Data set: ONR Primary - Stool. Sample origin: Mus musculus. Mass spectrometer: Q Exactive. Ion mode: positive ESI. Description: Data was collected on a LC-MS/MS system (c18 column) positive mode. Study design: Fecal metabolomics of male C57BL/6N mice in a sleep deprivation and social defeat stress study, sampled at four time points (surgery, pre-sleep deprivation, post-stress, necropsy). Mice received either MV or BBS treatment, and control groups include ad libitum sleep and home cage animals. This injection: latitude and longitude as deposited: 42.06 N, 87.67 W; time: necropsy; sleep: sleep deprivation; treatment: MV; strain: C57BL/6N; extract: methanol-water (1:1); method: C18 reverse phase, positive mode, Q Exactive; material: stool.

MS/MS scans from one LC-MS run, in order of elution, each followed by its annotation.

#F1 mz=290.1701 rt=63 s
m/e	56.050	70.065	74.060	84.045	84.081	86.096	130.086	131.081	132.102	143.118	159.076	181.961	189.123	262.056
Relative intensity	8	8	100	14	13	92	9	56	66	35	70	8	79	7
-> Ion C12H24N3O5+, likely [M+H]+ of C12H23N3O5; structure open.
Structure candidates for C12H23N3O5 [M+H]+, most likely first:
- Thr-Gly-Leu, CC(C)CC(NC(=O)CNC(=O)C(N)C(C)O)C(=O)O: 29%
- Thr-Gly-Ile, CCC(C)C(NC(=O)CNC(=O)C(N)C(C)O)C(=O)O: 13%
- something else: 58%
Peaks:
- 56.050: C3H6N+
- 70.065: C4H8N+
- 74.060: C3H8NO+
- 84.045: C4H6NO+
- 84.081: C5H10N+
- 86.096: C5H12N+
- 130.086: C6H12NO2+
- 131.081: C5H11N2O2+
- 132.102: C6H14NO2+
- 143.118: C7H15N2O+
- 159.076: C6H11N2O3+
- 189.123: C8H17N2O3+

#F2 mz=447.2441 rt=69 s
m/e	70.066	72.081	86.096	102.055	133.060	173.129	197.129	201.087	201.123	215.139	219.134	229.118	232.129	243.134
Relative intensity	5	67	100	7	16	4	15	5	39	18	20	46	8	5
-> Ion C19H35N4O8+, likely [M+H]+ of C19H34N4O8; structure open.
Structure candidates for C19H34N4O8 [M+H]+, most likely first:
- CCC(C)C(NC(=O)C(CCC(=O)O)NC(=O)C(N)C(C)C)C(=O)NC(CO)C(=O)O (in silico): 16%
- something else: 84%
Peaks:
- 70.066: C4H8N+
- 72.081: C4H10N+
- 86.096: C5H12N+
- 102.055: C4H8NO2+
- 133.060: C4H9N2O3+
- 197.129: C10H17N2O2+
- 201.087: C8H13N2O4+
- 201.123: C9H17N2O3+
- 215.139: C10H19N2O3+
- 219.134: C9H19N2O4+
- 229.118: C10H17N2O4+
- 232.129: C9H18N3O4+
- 243.134: C11H19N2O4+

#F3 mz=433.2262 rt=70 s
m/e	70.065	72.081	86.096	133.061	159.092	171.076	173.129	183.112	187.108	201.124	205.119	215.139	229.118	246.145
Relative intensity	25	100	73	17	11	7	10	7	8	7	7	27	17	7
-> Ion C18H33N4O8+, likely [M+H]+ of C18H32N4O8; structure open.
Peaks:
- 70.065: C4H8N+
- 72.081: C4H10N+
- 86.096: C5H12N+
- 133.061: C4H9N2O3+
- 159.092: C10H11N2+
- 171.076: C7H11N2O3+
- 173.129: C8H17N2O2+
- 183.112: C9H15N2O2+
- 187.108: C8H15N2O3+
- 201.124: C9H17N2O3+
- 205.119: C8H17N2O4+
- 215.139: C10H19N2O3+
- 229.118: C10H17N2O4+
- 246.145: C10H20N3O4+

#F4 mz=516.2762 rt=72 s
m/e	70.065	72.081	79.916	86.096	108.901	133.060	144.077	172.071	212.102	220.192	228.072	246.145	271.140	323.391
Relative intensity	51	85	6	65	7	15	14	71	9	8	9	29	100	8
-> Ion C21H38N7O8+, likely [M+H]+ of C21H37N7O8; structure open.
Peaks:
- 70.065: C4H8N+
- 72.081: C4H10N+
- 86.096: C5H12N+
- 133.060: C4H9N2O3+
- 144.077: C5H10N3O2+
- 172.071: C6H10N3O3+
- 271.140: C11H19N4O4+

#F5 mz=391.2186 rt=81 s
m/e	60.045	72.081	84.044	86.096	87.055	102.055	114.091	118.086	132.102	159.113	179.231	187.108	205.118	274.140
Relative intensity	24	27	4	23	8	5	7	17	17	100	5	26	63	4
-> Ion C16H31N4O7+, likely [M+H]+ of C16H30N4O7; structure open.
Structure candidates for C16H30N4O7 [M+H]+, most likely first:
- CC(C)C(NC(=O)C(CO)NC(=O)C(NC(=O)C(N)CO)C(C)C)C(=O)O (in silico): 20%
- something else: 80%
Peaks:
- 60.045: C2H6NO+
- 72.081: C4H10N+
- 84.044: C4H6NO+
- 86.096: C5H12N+
- 87.055: C3H7N2O+
- 102.055: C4H8NO2+
- 114.091: C6H12NO+
- 118.086: C5H12NO2+
- 132.102: C6H14NO2+
- 159.113: C7H15N2O2+
- 187.108: C8H15N2O3+
- 205.118: C8H17N2O4+
- 274.140: C11H20N3O5+

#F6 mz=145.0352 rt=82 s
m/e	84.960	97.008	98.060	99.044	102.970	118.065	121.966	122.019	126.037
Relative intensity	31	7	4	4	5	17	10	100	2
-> No annotation.

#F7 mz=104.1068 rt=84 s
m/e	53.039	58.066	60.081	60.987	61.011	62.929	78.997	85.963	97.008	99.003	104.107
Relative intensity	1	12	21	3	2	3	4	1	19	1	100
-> Ion formula C5H14NO+; adduct and structure open. Possibly formed in the source.
Peaks:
- 58.066: C3H8N+ loss of C2H6O
- 60.081: C3H10N+ loss of C2H4O
- 104.107: C5H14NO+ precursor

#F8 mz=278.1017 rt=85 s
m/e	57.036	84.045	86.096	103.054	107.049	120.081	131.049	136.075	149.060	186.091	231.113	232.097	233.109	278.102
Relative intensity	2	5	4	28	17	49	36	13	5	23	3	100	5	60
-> Ion C14H16NO5+, likely [M+H]+ of C14H15NO5; structure open. Likely class: Carboxylic acids and derivatives.
Structure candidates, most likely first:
- O=C(O)C1CCC(=O)N1C(Cc1ccccc1)C(=O)O as [M+H]+ (in silico): 17%
- 2-[[(1R)-1-carboxy-2-phenylethyl]amino]pentanedioic acid, O=C(O)CCC(NC(Cc1ccccc1)C(=O)O)C(=O)O as [M+H-H2O]+: 7%
- O=C(O)C1CC(=O)N(C(Cc2ccccc2)C(=O)O)C1 as [M+H]+: 5%
- CC(=CC(=O)O)C(=O)NC(Cc1ccccc1)C(=O)O as [M+H]+: 4%
- something else: 67%
Peaks:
- 84.045: C4H6NO+
- 103.054: C8H7+
- 107.049: C7H7O+
- 120.081: C8H10N+
- 131.049: C9H7O+
- 136.075: C8H10NO+
- 149.060: C9H9O2+
- 186.091: C12H12NO+ loss of C2H4O4
- 232.097: C13H14NO3+ loss of CH2O2
- 278.102: C14H16NO5+ precursor

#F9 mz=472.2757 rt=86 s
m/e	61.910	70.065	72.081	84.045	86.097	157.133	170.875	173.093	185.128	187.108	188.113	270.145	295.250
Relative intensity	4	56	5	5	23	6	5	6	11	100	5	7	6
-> Ion C21H38N5O7+, likely [M+H]+ of C21H37N5O7; structure open.
Peaks:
- 70.065: C4H8N+
- 72.081: C4H10N+
- 84.045: C4H6NO+
- 86.097: C5H12N+
- 157.133: C8H17N2O+
- 185.128: C9H17N2O2+
- 187.108: C8H15N2O3+
- 270.145: C12H20N3O4+

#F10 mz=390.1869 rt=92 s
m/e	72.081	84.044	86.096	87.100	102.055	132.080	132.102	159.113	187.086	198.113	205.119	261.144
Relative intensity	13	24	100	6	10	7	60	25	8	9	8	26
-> Ion C16H28N3O8+, likely [M+H]+ of C16H27N3O8; structure open.
Structure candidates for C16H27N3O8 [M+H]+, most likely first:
- CC(C)CC(NC(=O)CCC(NC(=O)CCC(N)C(=O)O)C(=O)O)C(=O)O (in silico): 19%
- something else: 81%
Peaks:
- 72.081: C4H10N+
- 84.044: C4H6NO+
- 86.096: C5H12N+
- 102.055: C4H8NO2+
- 132.080: C9H10N+
- 132.102: C6H14NO2+
- 159.113: C7H15N2O2+
- 187.086: C11H11N2O+
- 198.113: C10H16NO3+
- 205.119: C8H17N2O4+
- 261.144: C11H21N2O5+

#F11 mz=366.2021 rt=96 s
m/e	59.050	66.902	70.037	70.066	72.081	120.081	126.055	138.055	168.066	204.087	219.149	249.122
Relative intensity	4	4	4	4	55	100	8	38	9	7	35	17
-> Ion C18H28N3O5+, likely [M+H]+ of C18H27N3O5; structure open.
Structure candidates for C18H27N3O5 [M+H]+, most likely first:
- Phe-Val-Thr, CC(C)C(NC(=O)C(N)Cc1ccccc1)C(=O)NC(C(=O)O)C(C)O: 21%
- Val-Phe-Thr, CC(C)C(N)C(=O)NC(Cc1ccccc1)C(=O)NC(C(=O)O)C(C)O: 6%
- something else: 73%
Peaks:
- 70.066: C4H8N+
- 72.081: C4H10N+
- 120.081: C8H10N+
- 126.055: C6H8NO2+
- 138.055: C7H8NO2+
- 168.066: C8H10NO3+
- 204.087: C8H14NO5+
- 219.149: C13H19N2O+
- 249.122: C13H17N2O3+

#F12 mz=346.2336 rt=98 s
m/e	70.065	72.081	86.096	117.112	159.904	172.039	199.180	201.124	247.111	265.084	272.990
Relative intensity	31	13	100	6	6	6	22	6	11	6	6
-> Ion C16H32N3O5+, likely [M+H]+ of C16H31N3O5; structure open.
Peaks:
- 70.065: C4H8N+
- 72.081: C4H10N+
- 86.096: C5H12N+
- 172.039: C10H6NO2+
- 199.180: C11H23N2O+
- 201.124: C9H17N2O3+

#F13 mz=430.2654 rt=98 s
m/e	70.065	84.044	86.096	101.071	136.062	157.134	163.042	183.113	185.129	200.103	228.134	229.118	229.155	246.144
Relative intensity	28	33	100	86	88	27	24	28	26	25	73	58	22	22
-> Ion C19H36N5O6+, likely [M+H]+ of C19H35N5O6; structure open.
Structure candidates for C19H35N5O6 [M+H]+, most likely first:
- CCC(C)C(N)C(=O)NC(C)C(=O)NC(CCC(N)=O)C(=O)NC(C(=O)O)C(C)C (in silico): 20%
- something else: 80%
Peaks:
- 70.065: C4H8N+
- 84.044: C4H6NO+
- 86.096: C5H12N+
- 101.071: C4H9N2O+
- 136.062: C5H6N5+
- 157.134: C8H17N2O+
- 183.113: C9H15N2O2+
- 185.129: C9H17N2O2+
- 200.103: C8H14N3O3+
- 228.134: C10H18N3O3+
- 229.118: C10H17N2O4+
- 229.155: C11H21N2O3+
- 246.144: C10H20N3O4+

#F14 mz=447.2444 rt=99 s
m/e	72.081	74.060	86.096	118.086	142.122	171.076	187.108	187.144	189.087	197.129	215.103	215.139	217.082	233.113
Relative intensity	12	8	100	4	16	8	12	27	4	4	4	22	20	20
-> Ion C19H35N4O8+, likely [M+H]+ of C19H34N4O8; structure open. Likely class: Polypeptides.
Structure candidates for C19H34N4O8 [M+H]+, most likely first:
- CC(C)CC(N)C(=O)NC(C(=O)NC(CC(=O)O)C(=O)NC(C(=O)O)C(C)C)C(C)O (in silico): 7%
- CCC(C)C(N)C(=O)NC(C(=O)NC(CC(=O)O)C(=O)NC(C(=O)O)C(C)C)C(C)O (in silico): 3%
- something else: 90%
Peaks:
- 72.081: C4H10N+
- 74.060: C3H8NO+
- 86.096: C5H12N+
- 142.122: C8H16NO+
- 171.076: C7H11N2O3+
- 187.108: C8H15N2O3+
- 187.144: C9H19N2O2+
- 189.087: C7H13N2O4+
- 197.129: C10H17N2O2+
- 215.103: C9H15N2O4+
- 215.139: C10H19N2O3+
- 217.082: C8H13N2O5+
- 233.113: C9H17N2O5+

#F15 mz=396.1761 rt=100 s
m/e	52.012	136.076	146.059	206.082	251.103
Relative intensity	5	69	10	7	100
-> Ion formula C18H26N3O7+; adduct and structure open.
Structure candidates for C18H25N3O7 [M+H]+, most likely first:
- Asp-Tyr-Val, CC(C)C(NC(=O)C(Cc1ccc(O)cc1)NC(=O)C(N)CC(=O)O)C(=O)O: 33%
- Tyr-Asp-Val, CC(C)C(NC(=O)C(CC(=O)O)NC(=O)C(N)Cc1ccc(O)cc1)C(=O)O: 19%
- CC(C)C(NC(=O)C(Cc1ccc(O)cc1)NC(=O)C(CO)NC=O)C(=O)O (in silico): 3%
- something else: 45%
Peaks:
- 136.076: C8H10NO+
- 146.059: C9H8NO+
- 206.082: C11H12NO3+
- 251.103: C12H15N2O4+

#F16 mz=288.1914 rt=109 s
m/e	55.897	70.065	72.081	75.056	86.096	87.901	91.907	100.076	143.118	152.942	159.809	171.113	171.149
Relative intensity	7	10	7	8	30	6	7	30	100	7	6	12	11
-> Ion C13H26N3O4+, likely [M+H]+ of C13H25N3O4; structure open.
Structure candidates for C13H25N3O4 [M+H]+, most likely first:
- Gly-Ile-Val, CCC(C)C(NC(=O)CN)C(=O)NC(C(=O)O)C(C)C: 23%
- Gly-Leu-Val, CC(C)CC(NC(=O)CN)C(=O)NC(C(=O)O)C(C)C: 7%
- something else: 70%
Peaks:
- 70.065: C4H8N+
- 72.081: C4H10N+
- 75.056: C2H7N2O+
- 86.096: C5H12N+
- 100.076: C5H10NO+
- 143.118: C7H15N2O+
- 171.113: C8H15N2O2+
- 171.149: C9H19N2O+

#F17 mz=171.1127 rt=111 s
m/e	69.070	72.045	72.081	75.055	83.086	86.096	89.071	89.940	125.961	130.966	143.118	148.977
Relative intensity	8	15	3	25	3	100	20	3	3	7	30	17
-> Ion formula C8H15N2O2+; adduct and structure open.
Structure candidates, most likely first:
- Gly-Ile, CCC(C)C(NC(=O)CN)C(=O)O as [M+H-H2O]+: 30%
- CCC(C)C1NC(=O)CNC1=O as [M+H]+: 7%
- Gly-Leu, CC(C)CC(NC(=O)CN)C(=O)O as [M+H-H2O]+: 3%
- something else: 60%
Peaks:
- 69.070: C5H9+
- 72.045: C3H6NO+ loss of C5H9NO
- 75.055: C2H7N2O+ loss of C6H8O
- 86.096: C5H12N+ loss of C3H3NO2
- 89.071: C3H9N2O+ loss of C5H6O
- 143.118: C7H15N2O+ loss of CO

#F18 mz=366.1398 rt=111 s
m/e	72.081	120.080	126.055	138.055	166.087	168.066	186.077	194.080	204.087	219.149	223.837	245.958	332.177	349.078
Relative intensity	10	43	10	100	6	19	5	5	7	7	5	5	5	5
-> Gal.beta.1-4GlcNAc, CC(=O)NC1C(O)OC(CO)C(OC2OC(CO)C(O)C(O)C2O)C1O or a close isomer (C14H25NO11, [M+H-H2O]+).
Structure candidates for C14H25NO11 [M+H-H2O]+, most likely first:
- Gal.beta.1-4GlcNAc, CC(=O)NC1C(O)OC(CO)C(OC2OC(CO)C(O)C(O)C2O)C1O: 31%
- Glycan Lacto-N-biose, CC(=O)NC1C(O)OC(CO)C(O)C1OC1OC(CO)C(O)C(O)C1O: 6%
- something else: 63%
Peaks:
- 72.081: C4H10N+
- 120.080: C8H10N+
- 126.055: C6H8NO2+
- 138.055: C7H8NO2+
- 166.087: C9H12NO2+
- 168.066: C8H10NO3+
- 186.077: C8H12NO4+
- 204.087: C8H14NO5+

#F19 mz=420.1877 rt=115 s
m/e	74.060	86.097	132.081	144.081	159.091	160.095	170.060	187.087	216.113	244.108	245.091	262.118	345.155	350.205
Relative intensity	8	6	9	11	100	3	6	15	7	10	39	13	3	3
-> Ion C19H26N5O6+, likely [M+H]+ of C19H25N5O6; structure open.
Structure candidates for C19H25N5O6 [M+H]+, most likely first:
- CC(O)C(N)C(=O)NCC(=O)NC(Cc1c[nH]c2ccccc12)C(=O)NCC(=O)O (in silico): 8%
- CC(O)C(NC(=O)CN)C(=O)NC(Cc1c[nH]c2ccccc12)C(=O)NCC(=O)O (in silico): 3%
- something else: 89%
Peaks:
- 74.060: C3H8NO+
- 86.097: C5H12N+
- 132.081: C9H10N+
- 144.081: C10H10N+
- 159.091: C10H11N2+
- 170.060: C11H8NO+
- 187.087: C11H11N2O+
- 216.113: C12H14N3O+
- 244.108: C13H14N3O2+
- 245.091: C13H13N2O3+
- 262.118: C13H16N3O3+

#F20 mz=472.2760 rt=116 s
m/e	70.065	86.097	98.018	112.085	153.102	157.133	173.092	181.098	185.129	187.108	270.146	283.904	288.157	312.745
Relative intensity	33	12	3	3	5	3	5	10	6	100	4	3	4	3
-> Ion C21H38N5O7+, likely [M+H]+ of C21H37N5O7; structure open.
Peaks:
- 70.065: C4H8N+
- 86.097: C5H12N+
- 153.102: C8H13N2O+
- 173.092: C7H13N2O3+
- 181.098: C9H13N2O2+
- 185.129: C9H17N2O2+
- 187.108: C8H15N2O3+

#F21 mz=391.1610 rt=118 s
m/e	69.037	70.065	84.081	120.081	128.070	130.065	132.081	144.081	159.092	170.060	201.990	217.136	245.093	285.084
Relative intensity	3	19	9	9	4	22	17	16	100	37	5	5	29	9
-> Ion C18H23N4O6+, likely [M+H]+ of C18H22N4O6; structure open.
Peaks:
- 70.065: C4H8N+
- 84.081: C5H10N+
- 120.081: C8H10N+
- 128.070: C6H10NO2+
- 130.065: C9H8N+
- 132.081: C9H10N+
- 144.081: C10H10N+
- 159.092: C10H11N2+
- 170.060: C11H8NO+

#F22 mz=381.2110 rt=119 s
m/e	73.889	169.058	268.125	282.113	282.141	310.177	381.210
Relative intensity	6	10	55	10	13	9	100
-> Unknown.

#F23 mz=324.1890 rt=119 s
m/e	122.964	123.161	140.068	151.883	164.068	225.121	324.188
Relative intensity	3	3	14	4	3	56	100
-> Ion C14H27N3NaO4+, likely [M+Na]+ of C14H27N3O4; structure open.
Structure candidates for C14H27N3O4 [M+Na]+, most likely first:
- Leu-Ala-Val, CC(C)CC(N)C(=O)NC(C)C(=O)NC(C(=O)O)C(C)C: 8%
- Ile-Ala-Val, CCC(C)C(N)C(=O)NC(C)C(=O)NC(C(=O)O)C(C)C: 7%
- Ala-Leu-Val, CC(C)CC(NC(=O)C(C)N)C(=O)NC(C(=O)O)C(C)C: 6%
- Ala-Ile-Val, CCC(C)C(NC(=O)C(C)N)C(=O)NC(C(=O)O)C(C)C: 5%
- something else: 74%
Peaks:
- 140.068: C5H11NNaO2+
- 164.068: C7H11NNaO2+
- 225.121: C9H18N2NaO3+ loss of C5H9NO
- 324.188: C14H27N3NaO4+ precursor

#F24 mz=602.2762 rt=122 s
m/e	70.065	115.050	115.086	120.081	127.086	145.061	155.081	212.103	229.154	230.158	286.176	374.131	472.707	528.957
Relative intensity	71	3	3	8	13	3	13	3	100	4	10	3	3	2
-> Ion C24H40N7O11+, likely [M+H]+ of C24H39N7O11; structure open. Likely class: Polypeptides.
Peaks:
- 70.065: C4H8N+
- 120.081: C8H10N+
- 127.086: C6H11N2O+
- 155.081: C7H11N2O2+
- 229.154: C11H21N2O3+
- 286.176: C13H24N3O4+

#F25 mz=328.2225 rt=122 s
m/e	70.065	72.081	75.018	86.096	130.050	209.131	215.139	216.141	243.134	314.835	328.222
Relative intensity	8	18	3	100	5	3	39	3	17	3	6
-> Ion formula C16H30N3O4+; adduct and structure open.
Peaks:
- 70.065: C4H8N+
- 72.081: C4H10N+
- 86.096: C5H12N+
- 130.050: C5H8NO3+
- 215.139: C10H19N2O3+
- 243.134: C11H19N2O4+ loss of C5H11N
- 328.222: C16H30N3O4+ precursor

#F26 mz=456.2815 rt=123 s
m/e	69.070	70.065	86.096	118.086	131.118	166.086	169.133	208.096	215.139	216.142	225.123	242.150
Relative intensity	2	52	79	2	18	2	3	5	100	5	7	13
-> Ion formula C21H38N5O6+; adduct and structure open. Likely class: Polypeptides.
Peaks:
- 70.065: C4H8N+
- 86.096: C5H12N+
- 131.118: C6H15N2O+
- 208.096: C11H14NO3+
- 215.139: C10H19N2O3+
- 225.123: C11H17N2O3+
- 242.150: C11H20N3O3+

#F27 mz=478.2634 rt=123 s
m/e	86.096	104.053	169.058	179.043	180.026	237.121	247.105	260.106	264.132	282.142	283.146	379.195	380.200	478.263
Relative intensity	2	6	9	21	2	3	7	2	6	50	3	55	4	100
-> Ion C21H37N5NaO6+, likely [M+Na]+ of C21H37N5O6; structure open.
Peaks:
- 86.096: C5H12N+
- 169.058: C5H10N2NaO3+
- 179.043: C6H8N2NaO3+
- 180.026: C6H7NNaO4+
- 237.121: C10H18N2NaO3+
- 247.105: C11H16N2NaO3+
- 264.132: C11H19N3NaO3+
- 282.142: C11H21N3NaO4+
- 379.195: C16H28N4NaO5+ loss of C5H9NO
- 478.263: C21H37N5NaO6+ precursor

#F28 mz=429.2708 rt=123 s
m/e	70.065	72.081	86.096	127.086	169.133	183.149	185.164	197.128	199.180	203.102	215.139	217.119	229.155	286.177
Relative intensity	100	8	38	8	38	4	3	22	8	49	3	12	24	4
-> Ion C20H37N4O6+, likely [M+H]+ of C20H36N4O6; structure open. Likely class: Polypeptides.
Peaks:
- 70.065: C4H8N+
- 72.081: C4H10N+
- 86.096: C5H12N+
- 127.086: C6H11N2O+
- 169.133: C9H17N2O+
- 197.128: C10H17N2O2+
- 199.180: C11H23N2O+
- 203.102: C8H15N2O4+
- 217.119: C9H17N2O4+
- 229.155: C11H21N2O3+

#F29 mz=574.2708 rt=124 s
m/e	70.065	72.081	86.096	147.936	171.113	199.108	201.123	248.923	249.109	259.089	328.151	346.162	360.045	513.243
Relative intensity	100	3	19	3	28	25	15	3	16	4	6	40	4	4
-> Ion C24H40N5O11+, likely [M+H]+ of C24H39N5O11; structure open.
Structure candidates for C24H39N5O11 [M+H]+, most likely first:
- CCC(C)C(NC(=O)C(N)CC(=O)O)C(=O)N1CCCC1C(=O)NC(C(=O)NC(CCC(=O)O)C(=O)O)C(C)O (in silico): 7%
- CC(C)C(NC(=O)C(N)CCC(=O)O)C(=O)N1CCCC1C(=O)NC(C(=O)NC(CCC(=O)O)C(=O)O)C(C)O (in silico): 3%
- CC(C)CC(N)C(=O)NC(CC(=O)O)C(=O)N1CCCC1C(=O)NC(C(=O)NC(CCC(=O)O)C(=O)O)C(C)O (in silico): 3%
- something else: 87%
Peaks:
- 70.065: C4H8N+
- 86.096: C5H12N+
- 171.113: C8H15N2O2+
- 199.108: C9H15N2O3+
- 201.123: C9H17N2O3+
- 249.109: C9H17N2O6+
- 328.151: C14H22N3O6+
- 346.162: C14H24N3O7+

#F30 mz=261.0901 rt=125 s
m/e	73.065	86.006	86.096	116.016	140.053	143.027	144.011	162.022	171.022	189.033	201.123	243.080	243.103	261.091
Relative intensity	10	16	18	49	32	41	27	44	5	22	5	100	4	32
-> Ion C10H17N2O4S+, likely [M+H]+ of C10H16N2O4S; structure open.
Peaks:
- 73.065: C4H9O+
- 86.006: C3H4NS+
- 86.096: C5H12N+
- 116.016: C4H6NOS+
- 140.053: C7H10NS+
- 143.027: C5H7N2OS+
- 144.011: C5H6NO2S+
- 162.022: C5H8NO3S+ loss of C5H9NO
- 171.022: C6H7N2O2S+ loss of C4H10O2
- 189.033: C6H9N2O3S+ loss of C4H8O
- 201.123: C9H17N2O3+ loss of COS
- 243.080: C10H15N2O3S+ loss of H2O
- 261.091: C10H17N2O4S+ precursor

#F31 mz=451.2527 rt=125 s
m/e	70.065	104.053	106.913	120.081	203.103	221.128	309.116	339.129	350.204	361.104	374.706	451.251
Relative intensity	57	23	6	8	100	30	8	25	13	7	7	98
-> Ion C20H36N4NaO6+, likely [M+Na]+ of C20H36N4O6; structure open. Likely class: Polypeptides. This ion alone may not settle the call.
Peaks:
- 70.065: C4H8N+
- 120.081: C8H10N+
- 203.103: C8H15N2O4+
- 221.128: C12H17N2O2+
- 309.116: C11H18N4NaO5+
- 350.204: C16H29N3NaO4+
- 451.251: C20H36N4NaO6+ precursor

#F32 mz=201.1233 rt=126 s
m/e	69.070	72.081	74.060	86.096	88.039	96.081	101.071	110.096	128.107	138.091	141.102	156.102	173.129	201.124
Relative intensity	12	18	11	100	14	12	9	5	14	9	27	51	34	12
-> Ion formula C9H17N2O3+; adduct and structure open. May be an in-source fragment of F29.
Peaks:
- 69.070: C5H9+
- 72.081: C4H10N+
- 74.060: C3H8NO+
- 86.096: C5H12N+
- 88.039: C3H6NO2+
- 96.081: C6H10N+
- 101.071: C4H9N2O+
- 110.096: C7H12N+ loss of C2H5NO3
- 128.107: C7H14NO+ loss of C2H3NO2
- 138.091: C8H12NO+ loss of CH5NO2
- 141.102: C7H13N2O+ loss of C2H4O2
- 156.102: C8H14NO2+ loss of CH3NO
- 173.129: C8H17N2O2+ loss of CO
- 201.124: C9H17N2O3+ precursor

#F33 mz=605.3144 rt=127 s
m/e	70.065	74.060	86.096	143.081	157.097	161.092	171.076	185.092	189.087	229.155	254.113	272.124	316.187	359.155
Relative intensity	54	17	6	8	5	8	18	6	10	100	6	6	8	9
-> Ion C25H45N6O11+, likely [M+H]+ of C25H44N6O11; structure open.
Peaks:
- 70.065: C4H8N+
- 74.060: C3H8NO+
- 86.096: C5H12N+
- 143.081: C6H11N2O2+
- 157.097: C7H13N2O2+
- 161.092: C6H13N2O3+
- 171.076: C7H11N2O3+
- 185.092: C8H13N2O3+
- 189.087: C7H13N2O4+
- 229.155: C11H21N2O3+
- 254.113: C11H16N3O4+
- 272.124: C11H18N3O5+
- 316.187: C14H26N3O5+
